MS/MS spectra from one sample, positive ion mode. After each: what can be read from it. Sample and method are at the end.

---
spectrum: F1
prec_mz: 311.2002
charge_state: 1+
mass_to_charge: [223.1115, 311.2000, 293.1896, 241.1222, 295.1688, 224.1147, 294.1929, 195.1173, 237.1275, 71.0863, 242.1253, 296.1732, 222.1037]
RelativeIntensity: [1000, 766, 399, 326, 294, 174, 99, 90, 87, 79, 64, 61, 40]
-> [M+H]+ of C21H26O2: Cannabinol, CCCCCc1cc(O)c2c(c1)OC(C)(C)c1ccc(C)cc1-2, or an isomer much like it. Likely class: Benzopyrans. Retention time: 1.8 min.
Assigned peaks: 311.2000 = C21H27O2+ precursor | 295.1688 = C20H23O2+ (CH4 lost) | 293.1896 = C21H25O+ (H2O lost) | 241.1222 = C16H17O2+ (C5H10 lost) | 237.1275 = C17H17O+ (C4H10O lost) | 223.1115 = C16H15O+ (C5H12O lost) | 195.1173 = C15H15+ (C6H12O2 lost) | 71.0863 = C5H11+
Structure candidates for C21H26O2 [M+H]+, most likely first: Cannabinol, CCCCCc1cc(O)c2c(c1)OC(C)(C)c1ccc(C)cc1-2 (36%) | Cannabinodiol, C=C(C)c1ccc(C)cc1-c1c(O)cc(CCCCC)cc1O (5%) | 6,6,10-trimethyl-3-pentylbenzo[c]chromen-1-ol, CCCCCc1cc(O)c2c(c1)OC(C)(C)c1cccc(C)c1-2 (4%) | none of these (55%)

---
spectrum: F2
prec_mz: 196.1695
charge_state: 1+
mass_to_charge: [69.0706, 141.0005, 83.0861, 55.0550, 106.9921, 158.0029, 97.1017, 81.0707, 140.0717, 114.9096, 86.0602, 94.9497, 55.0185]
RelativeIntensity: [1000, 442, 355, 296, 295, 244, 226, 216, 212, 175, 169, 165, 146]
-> Composition C12H22NO+; not identified further. Retention time: 1.8 min.
Assigned peaks: 97.1017 = C7H13+ (C5H9NO lost) | 86.0602 = C4H8NO+ (C8H14 lost) | 83.0861 = C6H11+ (C6H11NO lost) | 81.0707 = C6H9+ (C6H13NO lost) | 69.0706 = C5H9+ (C7H13NO lost) | 55.0550 = C4H7+ (C8H15NO lost) | 55.0185 = C3H3O+ (C9H19N lost)

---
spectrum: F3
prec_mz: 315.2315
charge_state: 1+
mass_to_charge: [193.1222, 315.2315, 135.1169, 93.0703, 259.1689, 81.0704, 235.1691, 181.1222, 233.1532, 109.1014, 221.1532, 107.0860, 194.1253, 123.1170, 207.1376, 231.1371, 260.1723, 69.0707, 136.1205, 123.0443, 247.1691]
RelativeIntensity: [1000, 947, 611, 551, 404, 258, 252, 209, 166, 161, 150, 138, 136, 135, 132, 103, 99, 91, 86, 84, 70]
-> Ion C21H31O2+, likely [M+H]+ of C21H30O2; structure open. Retention time: 1.8 min.
Assigned peaks: 315.2315 = C21H31O2+ precursor | 259.1689 = C17H23O2+ (C4H8 lost) | 247.1691 = C16H23O2+ (C5H8 lost) | 235.1691 = C15H23O2+ (C6H8 lost) | 233.1532 = C15H21O2+ (C6H10 lost) | 231.1371 = C15H19O2+ (C6H12 lost) | 221.1532 = C14H21O2+ (C7H10 lost) | 207.1376 = C13H19O2+ (C8H12 lost) | 193.1222 = C12H17O2+ (C9H14 lost) | 181.1222 = C11H17O2+ (C10H14 lost) | 135.1169 = C10H15+ (C11H16O2 lost) | 123.1170 = C9H15+ (C12H16O2 lost) | 123.0443 = C7H7O2+ (C14H24 lost) | 109.1014 = C8H13+ | 107.0860 = C8H11+ | 93.0703 = C7H9+ | 81.0704 = C6H9+ | 69.0707 = C5H9+
Structure candidates for C21H30O2 [M+H]+, most likely first: delta9-Tetrahydrocannabinol, CCCCCc1cc(O)c2c(c1)OC(C)(C)C1CCC(C)=CC21 (21%) | Cannabidiol, C=C(C)C1CCC(C)=CC1c1c(O)cc(CCCCC)cc1O (19%) | Isotetrahydrocannabinol, C=C(C)C1CCC2(C)CC1c1c(O)cc(CCCCC)cc1O2 (4%) | C=C(C)C1CCC=C(C)C1c1c(O)cc(CCCCC)cc1O (4%) | CC=CC1CCC(C)=CC1c1c(O)cc(CCCCC)cc1O (4%) | none of these (48%)

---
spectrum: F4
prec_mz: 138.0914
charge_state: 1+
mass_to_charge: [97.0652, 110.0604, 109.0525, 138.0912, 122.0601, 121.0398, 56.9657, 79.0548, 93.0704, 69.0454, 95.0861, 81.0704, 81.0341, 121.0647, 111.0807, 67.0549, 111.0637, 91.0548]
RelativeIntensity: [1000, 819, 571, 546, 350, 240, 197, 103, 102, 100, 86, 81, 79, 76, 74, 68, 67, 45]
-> Composition C8H12NO+; not identified further. Retention time: 1.9 min.
Assigned peaks: 138.0912 = C8H12NO+ precursor | 122.0601 = C7H8NO+ (CH4 lost) | 121.0647 = C8H9O+ (NH3 lost) | 111.0807 = C7H11O+ (HCN lost) | 110.0604 = C6H8NO+ (C2H4 lost) | 109.0525 = C6H7NO+• | 97.0652 = C6H9O+ (C2H3N lost) | 95.0861 = C7H11+ (HNCO lost) | 93.0704 = C7H9+ (CH3NO lost) | 91.0548 = C7H7+ (CH5NO lost) | 81.0704 = C6H9+ (C2H3NO lost) | 81.0341 = C5H5O+ (C3H7N lost) | 79.0548 = C6H7+ (C2H5NO lost) | 67.0549 = C5H7+ (C3H5NO lost)

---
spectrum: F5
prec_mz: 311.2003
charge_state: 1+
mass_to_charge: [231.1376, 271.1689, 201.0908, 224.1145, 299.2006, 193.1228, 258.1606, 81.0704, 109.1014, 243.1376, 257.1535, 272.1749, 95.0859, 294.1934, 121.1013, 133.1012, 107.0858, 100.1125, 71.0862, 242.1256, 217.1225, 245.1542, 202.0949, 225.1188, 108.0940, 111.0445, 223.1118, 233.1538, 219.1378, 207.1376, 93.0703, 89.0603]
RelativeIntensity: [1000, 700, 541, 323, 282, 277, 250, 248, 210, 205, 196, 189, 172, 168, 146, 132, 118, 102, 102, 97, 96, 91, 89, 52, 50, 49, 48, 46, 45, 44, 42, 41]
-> Composition C21H27O2+; not identified further. Retention time: 1.9 min.
Assigned peaks: 271.1689 = C18H23O2+ (C3H4 lost) | 258.1606 = C17H22O2+• | 257.1535 = C17H21O2+ (C4H6 lost) | 245.1542 = C16H21O2+ (C5H6 lost) | 243.1376 = C16H19O2+ (C5H8 lost) | 233.1538 = C15H21O2+ (C6H6 lost) | 231.1376 = C15H19O2+ (C6H8 lost) | 223.1118 = C16H15O+ (C5H12O lost) | 219.1378 = C14H19O2+ (C7H8 lost) | 217.1225 = C14H17O2+ (C7H10 lost) | 207.1376 = C13H19O2+ (C8H8 lost) | 201.0908 = C13H13O2+ (C8H14 lost) | 193.1228 = C12H17O2+ (C9H10 lost) | 133.1012 = C10H13+ (C11H14O2 lost) | 121.1013 = C9H13+ (C12H14O2 lost) | 111.0445 = C6H7O2+ | 109.1014 = C8H13+ | 107.0858 = C8H11+ | 95.0859 = C7H11+ | 93.0703 = C7H9+ | 81.0704 = C6H9+ | 71.0862 = C5H11+

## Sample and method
Species named by the depositors: Water
This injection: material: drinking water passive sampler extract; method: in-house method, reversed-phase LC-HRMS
Tags: Network
Repository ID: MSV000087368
